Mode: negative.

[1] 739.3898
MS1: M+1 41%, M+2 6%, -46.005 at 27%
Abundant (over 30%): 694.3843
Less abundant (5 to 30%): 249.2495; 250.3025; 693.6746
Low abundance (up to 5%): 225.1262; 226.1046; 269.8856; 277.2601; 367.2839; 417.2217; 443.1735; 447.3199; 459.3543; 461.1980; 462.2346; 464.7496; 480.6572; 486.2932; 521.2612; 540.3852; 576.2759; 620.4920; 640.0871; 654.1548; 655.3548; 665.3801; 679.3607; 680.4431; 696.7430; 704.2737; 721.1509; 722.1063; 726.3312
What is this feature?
The ion is best explained as C41H49F2N8O3-. Retention time: 88.2 min. Collision energy 35.

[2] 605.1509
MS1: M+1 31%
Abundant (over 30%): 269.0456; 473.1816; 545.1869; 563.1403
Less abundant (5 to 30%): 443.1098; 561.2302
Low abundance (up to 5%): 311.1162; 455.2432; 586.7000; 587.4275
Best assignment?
C28H29O15-; most likely C28H30O15 as [M-H]-. No structure assigned. Confidence 0.92. Retention time: 55.1 min. Collision energy 35.
Peaks:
m/z 563.1403 C26H27O14- loss of C2H2O
m/z 473.1816 C25H29O9-
m/z 269.0456 C15H9O5-

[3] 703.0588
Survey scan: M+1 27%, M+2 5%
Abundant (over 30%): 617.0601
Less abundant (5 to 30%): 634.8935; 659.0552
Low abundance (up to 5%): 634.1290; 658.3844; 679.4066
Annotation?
C19H22F3N2O23- fits the precursor and fragments; [M-H]- of C19H23F3N2O23. Structure not assigned. Retention time: 105.2 min. Collision energy 35.

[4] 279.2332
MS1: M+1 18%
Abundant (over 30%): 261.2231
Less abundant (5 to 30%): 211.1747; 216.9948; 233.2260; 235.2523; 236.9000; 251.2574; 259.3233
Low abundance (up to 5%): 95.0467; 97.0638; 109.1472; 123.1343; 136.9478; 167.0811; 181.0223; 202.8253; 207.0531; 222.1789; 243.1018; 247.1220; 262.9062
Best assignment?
Composition C18H31O2-; not identified further. Confidence 0.96. Retention time: 99.7 min. Collision energy 35.
Peaks:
m/z 261.2231 C18H29O- loss of H2O

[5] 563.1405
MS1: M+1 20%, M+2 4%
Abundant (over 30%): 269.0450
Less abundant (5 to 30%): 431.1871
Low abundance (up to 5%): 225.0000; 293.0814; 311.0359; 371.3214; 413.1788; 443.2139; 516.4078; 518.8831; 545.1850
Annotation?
Composition C26H27O14-; not identified further. Confidence 0.99. Retention time: 69.6 min. Collision energy 35.
Possible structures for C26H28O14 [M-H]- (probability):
Apiin, O=c1cc(-c2ccc(O)cc2)oc2cc(OC3OC(CO)C(O)C(O)C3OC3OCC(O)(CO)C3O)cc(O)c12 0.13
O=c1cc(-c2ccc(O)cc2)oc2cc(OC3OC(CO)C(OC4OCC(O)(CO)C4O)C(O)C3O)cc(O)c12 0.04
O=c1cc(-c2ccc(OC3OC(CO)C(OC4OC(CO)C(O)C4O)C(O)C3O)cc2)oc2cc(O)cc(O)c12 0.04
something else 0.79
Peaks:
m/z 269.0450 C15H9O5-

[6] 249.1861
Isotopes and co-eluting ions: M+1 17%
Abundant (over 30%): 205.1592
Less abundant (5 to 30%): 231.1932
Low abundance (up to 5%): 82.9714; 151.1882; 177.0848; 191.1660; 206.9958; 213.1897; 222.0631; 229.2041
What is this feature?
C16H25O2-; most likely C16H26O2 as [M-H]-. No structure assigned. Confidence 0.95. Retention time: 73.2 min. Collision energy 35.
Possible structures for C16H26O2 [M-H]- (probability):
Triton X-100, CC(C)(C)CC(C)(C)c1ccc(OCCO)cc1 0.13
something else 0.87
Peaks:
m/z 205.1592 C14H21O- loss of C2H4O

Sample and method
Listed for the study as a whole: Petroselinum crispum, blank sample
MS platform: LTQ-FT (Thermo Fisher Scientific)
Sample metadata: organism: Petroselinum crispum; treatment: greenhouse grown, 15N labeled; cultivar: Paramount; tissue: shoot
Data set: LC-MS analysis of parsley
